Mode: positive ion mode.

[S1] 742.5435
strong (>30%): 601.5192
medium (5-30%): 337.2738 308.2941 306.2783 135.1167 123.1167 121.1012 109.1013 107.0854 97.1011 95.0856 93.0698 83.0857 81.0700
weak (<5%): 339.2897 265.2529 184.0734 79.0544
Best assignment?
Peaks explained: 601.5192 C39H69O4+, 95.0856 C7H11+, 81.0700 C6H9+. Lipid PE 36:3 (C41H76NO8P, [M+H]+); chains and positions are not fixed. Retention time: 331 s.

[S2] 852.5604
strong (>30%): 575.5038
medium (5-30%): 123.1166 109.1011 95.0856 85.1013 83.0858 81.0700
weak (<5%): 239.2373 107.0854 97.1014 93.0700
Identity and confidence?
Main product ions: 575.5038 C37H67O4+, 109.1011 C8H13+, 95.0856 C7H11+, 81.0700 C6H9+. Fragments are those of a phosphatidylinositol. Mass fits PI 34:2, C43H79O13P, as [M+NH4]+. Only the total of carbons and double bonds is known. Retention time: 332 s.

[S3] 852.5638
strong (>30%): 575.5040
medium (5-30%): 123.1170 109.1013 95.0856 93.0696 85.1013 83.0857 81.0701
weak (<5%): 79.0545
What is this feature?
Peaks explained: 575.5040 C37H67O4+, 95.0856 C7H11+. Lipid: PI 34:2 (C43H79O13P, [M+NH4]+). Only the total of carbons and double bonds is known. Retention time: 333 s.

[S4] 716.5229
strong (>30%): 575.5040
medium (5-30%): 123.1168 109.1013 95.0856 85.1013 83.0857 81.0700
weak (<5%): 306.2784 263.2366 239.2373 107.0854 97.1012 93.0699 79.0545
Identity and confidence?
Assigned ions: 575.5040 C37H67O4+, 95.0856 C7H11+. Lipid: PE 34:2 (C39H74NO8P, [M+H]+). Retention time: 335 s.

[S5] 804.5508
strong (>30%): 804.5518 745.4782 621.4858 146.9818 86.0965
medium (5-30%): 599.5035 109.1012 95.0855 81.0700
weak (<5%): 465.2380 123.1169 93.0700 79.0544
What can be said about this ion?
Fragments: 146.9818 C2H5NaO4P+, 86.0965 C5H12N+. Ion formula C44H80NNaO8P+; adduct and structure open. Class: Glycerophospholipids. Retention time: 335 s.

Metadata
Species: Zea mays, Bacillus subtilis
Instrument: Q-Exactive
Study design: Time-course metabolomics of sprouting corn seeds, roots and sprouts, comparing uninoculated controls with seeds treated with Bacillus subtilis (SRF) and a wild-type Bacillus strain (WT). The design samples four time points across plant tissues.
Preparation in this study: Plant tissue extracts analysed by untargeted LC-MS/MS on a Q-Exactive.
Run details: time: time point T4; material: root
Dataset: Corn Time Laps II
Keywords: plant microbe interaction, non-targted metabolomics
